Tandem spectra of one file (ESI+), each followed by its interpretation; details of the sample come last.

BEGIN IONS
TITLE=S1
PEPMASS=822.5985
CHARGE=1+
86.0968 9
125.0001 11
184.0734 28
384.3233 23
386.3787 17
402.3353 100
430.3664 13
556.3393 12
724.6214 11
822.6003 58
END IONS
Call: No annotation. Elutes at 2.9 min.

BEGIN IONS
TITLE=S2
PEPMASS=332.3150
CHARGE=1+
57.0706 11 C4H9+
70.0658 10 C4H8N+
71.0861 7 C5H11+
74.0606 7 C3H8NO+
88.0761 33 C4H10NO+
149.0595 5
150.1126 6 C6H16NO3+
270.2789 16 C17H36NO+ (loss of C2H6O2)
314.3049 4 C19H40NO2+ (loss of H2O)
332.3156 100 C19H42NO3+ precursor
END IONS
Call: Composition C19H42NO3+; not identified further. (p = 1.00). Elutes at 2.7 min.

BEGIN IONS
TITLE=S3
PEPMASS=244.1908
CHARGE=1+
55.0550 9 C4H7+
69.0705 8 C5H9+
81.0704 13 C6H9+
83.0861 14 C6H11+
95.0860 11 C7H11+
97.1016 8 C7H13+
107.0859 8 C8H11+
163.1481 11 C12H19+ (loss of CH7NO3)
180.1747 18 C12H22N+ (loss of CH2O2 + H2O)
226.1801 100 C13H24NO2+ (loss of H2O)
END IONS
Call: Ion C13H26NO3+, likely [M+H]+ of C13H25NO3; structure open. Likely class: Fatty Acyls. (p = 0.98). Elutes at 2.6 min.
Structure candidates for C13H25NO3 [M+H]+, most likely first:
  13-amino-13-oxotridecanoic acid, NC(=O)CCCCCCCCCCCC(=O)O (in silico): 0.21
  other: 0.79

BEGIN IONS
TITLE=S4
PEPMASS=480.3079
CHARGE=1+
55.0550 9 C4H7+
62.0608 15 C2H8NO+
67.0549 7 C5H7+
69.0705 15 C5H9+
81.0705 9 C6H9+
83.0860 11 C6H11+
95.0859 8 C7H11+
97.1015 5 C7H13+
308.2942 7
339.2889 100 C21H39O3+
END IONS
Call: LPE 18:1, C23H46NO7P, [M+H]+; lysophosphatidylethanolamine by its class-specific fragments. Elutes at 2.8 min.

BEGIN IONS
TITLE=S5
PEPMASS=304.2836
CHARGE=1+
56.0502 12 C3H6N+
57.0706 25 C4H9+
58.0659 9 C3H8N+
71.0862 16 C5H11+
74.0606 13 C3H8NO+
85.1016 7 C6H13+
88.0762 14 C4H10NO+
113.0600 9 C6H9O2+
122.0814 23 C4H12NO3+
304.2842 100 C17H38NO3+ precursor
END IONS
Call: Composition C17H38NO3+; not identified further. (p = 0.97). Elutes at 2.7 min.

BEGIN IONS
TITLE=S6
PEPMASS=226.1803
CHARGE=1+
55.0550 19 C4H7+
69.0705 18 C5H9+
81.0704 24 C6H9+
83.0861 27 C6H11+
95.0859 20 C7H11+
97.1016 13 C7H13+
107.0859 13 C8H11+
163.1481 21 C12H19+ (loss of CH5NO2)
180.1747 38 C12H22N+ (loss of CH2O2)
226.1801 100 C13H24NO2+ precursor
END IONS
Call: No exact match. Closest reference: FA 13:1;O2 ([M+H-H2O]+ 227.1642), shifted by -0.9840 (+HN -O). (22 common, 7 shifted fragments) Ion formula C13H24NO2+. Probably O replaced by NH (such as acid to amide); the site is not known. The scaffold is a hypothesis. Possibly an in-source product of S3. Elutes at 2.6 min.

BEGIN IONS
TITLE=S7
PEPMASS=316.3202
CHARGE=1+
57.0706 17 C4H9+
70.0658 11
71.0861 10 C5H11+
85.1017 5 C6H13+
88.0761 19
106.0866 29
316.3205 100 C19H42NO2+ precursor
END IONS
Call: Composition C19H42NO2+; not identified further. (p = 1.00). Elutes at 2.8 min.

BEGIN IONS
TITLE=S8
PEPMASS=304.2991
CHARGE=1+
58.0659 33 C3H8N+
91.0547 95 C7H7+
113.0600 9
212.2371 23 C14H30N+ (loss of C7H8)
304.3001 100 C21H38N+ precursor
END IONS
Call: Benzododecinium, CCCCCCCCCCCC[N+](C)(C)Cc1ccccc1 or a close isomer (C21H38N, [M]+). Likely class: Benzene and substituted derivatives. (p = 0.96). Elutes at 2.9 min.
Structure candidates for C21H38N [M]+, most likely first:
  Benzododecinium, CCCCCCCCCCCC[N+](C)(C)Cc1ccccc1: 0.96
  other: 0.04

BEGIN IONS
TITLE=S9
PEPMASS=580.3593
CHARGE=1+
69.0705 14 C5H9+
86.0969 37 C5H12N+
88.0397 32 C3H6NO2+
98.9846 21 H4O4P+
104.1074 22 C5H14NO+
106.0502 14 C3H8NO3+
124.9999 23 C2H6O4P+
184.0733 100 C5H15NO4P+
395.3516 44 C25H47O3+
580.3581 14 C28H55NO9P+ precursor
END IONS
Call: Composition C28H55NO9P+; not identified further. (p = 1.00). Elutes at 3.0 min.

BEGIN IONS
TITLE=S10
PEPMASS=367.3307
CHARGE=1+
55.0550 22 C4H7+
67.0549 14 C5H7+
69.0705 26 C5H9+
70.0657 34 C4H8N+
81.0705 23 C6H9+
83.0861 16 C6H11+
95.0860 23 C7H11+
278.2840 21 C19H36N+ (loss of C3H7NO2)
349.3219 37 C22H41N2O+ (loss of H2O)
367.3314 100 C22H43N2O2+ precursor
END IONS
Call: Tentative composition C22H43N2O2+. (p = 0.84). Elutes at 2.9 min.

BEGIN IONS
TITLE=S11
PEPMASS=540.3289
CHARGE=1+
56.0502 36 C3H6N+
57.0706 24 C4H9+
71.0862 17 C5H11+
88.0398 26 C3H6NO2+
98.9846 24 H4O4P+
102.0554 100 C4H8NO2+
155.0105 18 C3H8O5P+
184.0735 19 C5H15NO4P+
341.3047 35 C21H41O3+
355.3204 24 C22H43O3+
END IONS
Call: Composition C25H51NO9P+; not identified further. (p = 0.96). Elutes at 2.9 min.

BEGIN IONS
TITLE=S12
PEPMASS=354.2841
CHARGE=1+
57.0707 5 C4H9+
59.0499 28 C3H7O+
87.0446 10 C4H7O2+
103.0757 100 C5H11O2+
175.1328 5 C9H19O3+
END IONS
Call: Ion C17H40NO6+, likely [M+NH4]+ of C17H36O6; structure open. (p = 0.95). Elutes at 2.9 min.
Structure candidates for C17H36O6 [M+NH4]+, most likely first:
  CCCCOCCOCCOCOCCOCCOCCCC: 0.42
  other: 0.58

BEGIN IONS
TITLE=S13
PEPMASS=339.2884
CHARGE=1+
55.0550 21 C4H7+
57.0342 10 C3H5O+
57.0706 8 C4H9+
67.0549 13 C5H7+
69.0705 29 C5H9+
81.0704 16 C6H9+
83.0860 18 C6H11+
95.0859 14 C7H11+
97.1016 10 C7H13+
339.2889 100 C21H39O3+ precursor
END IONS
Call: Composition C21H39O3+; not identified further. (p = 1.00). Elutes at 2.9 min.

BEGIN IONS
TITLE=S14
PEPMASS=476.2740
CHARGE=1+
57.0706 14 C4H9+
71.0862 9 C5H11+
95.0857 8 C7H11+
120.9661 18
184.0736 10
195.0038 10 C3H9NaO6P+
313.2731 30
415.2220 21 C19H37NaO6P+ (loss of C2H7NO)
433.2320 100 C19H39NaO7P+ (loss of C2H5N)
476.2740 61 C21H44NNaO7P+ precursor
END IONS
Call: Tentative: LPE 16:0 (C21H44NO7P, [M+Na]+). Elutes at 2.9 min.

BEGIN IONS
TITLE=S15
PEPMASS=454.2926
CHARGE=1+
57.0706 20 C4H9+
62.0607 22 C2H8NO+
71.0861 12 C5H11+
83.0860 6 C6H11+
85.1017 9 C6H13+
95.0859 7 C7H11+
98.9847 6 H4O4P+
282.2786 12
313.2732 100
393.2393 7
END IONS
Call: Lipid: LPE 16:0 (C21H44NO7P, [M+H]+). Elutes at 2.7 min.

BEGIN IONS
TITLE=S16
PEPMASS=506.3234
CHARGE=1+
55.0550 11 C4H7+
62.0608 17 C2H8NO+
67.0549 22 C5H7+
69.0705 13 C5H9+
81.0704 21 C6H9+
83.0860 7 C6H11+
88.0398 9 C3H6NO2+
95.0860 20 C7H11+
109.1016 8 C8H13+
365.3045 100 C23H41O3+
END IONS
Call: Lipid: LPE 20:2 (C25H48NO7P, [M+H]+). The chain is known only by its carbons and double bonds. Elutes at 2.9 min.

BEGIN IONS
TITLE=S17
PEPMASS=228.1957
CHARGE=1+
55.0550 32 C4H7+
67.0549 51 C5H7+
69.0705 26 C5H9+
81.0704 54 C6H9+
83.0860 37 C6H11+
95.0859 100 C7H11+
109.1015 55 C8H13+
175.1482 48 C13H19+ (loss of 2 H2O + NH3)
193.1589 31 C13H21O+ (loss of H2O + NH3)
228.1963 20 C13H26NO2+ precursor
END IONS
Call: Tentative composition C13H26NO2+. (p = 0.85). Elutes at 2.6 min.

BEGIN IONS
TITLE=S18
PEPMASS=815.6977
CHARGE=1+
60.0815 6 C3H10N+
86.0969 28 C5H12N+
125.0000 20 C2H6O4P+
184.0734 100 C5H15NO4P+
END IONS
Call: SM 42:1;O2, C47H95N2O6P, [M+H]+; sphingomyelin by its class-specific fragments. Sum composition; the individual chains are not resolved. Elutes at 2.9 min.

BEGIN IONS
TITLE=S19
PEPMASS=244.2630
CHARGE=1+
57.0706 24 C4H9+
62.0607 21 C2H8NO+
71.0861 15 C5H11+
85.1016 8 C6H13+
92.0530 2
226.1799 2
244.2631 100 C15H34NO+ precursor
END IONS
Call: Composition C15H34NO+; not identified further. (p = 1.00). Elutes at 2.7 min.

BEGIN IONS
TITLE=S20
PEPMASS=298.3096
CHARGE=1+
55.0549 8 C4H7+
57.0707 9 C4H9+
58.0658 8 C3H8N+
67.0549 10 C5H7+
69.0704 6 C5H9+
72.0449 5 C3H6NO+
81.0704 10 C6H9+
95.0859 6 C7H11+
255.2876 8
298.3099 100 C19H40NO+ precursor
END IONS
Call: Composition C19H40NO+; not identified further. (p = 0.96). Elutes at 3.0 min.

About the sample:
Acquired on: Q Exactive Plus
This injection: run type: blank; method: C8 column, positive mode, Q Exactive Plus
Study: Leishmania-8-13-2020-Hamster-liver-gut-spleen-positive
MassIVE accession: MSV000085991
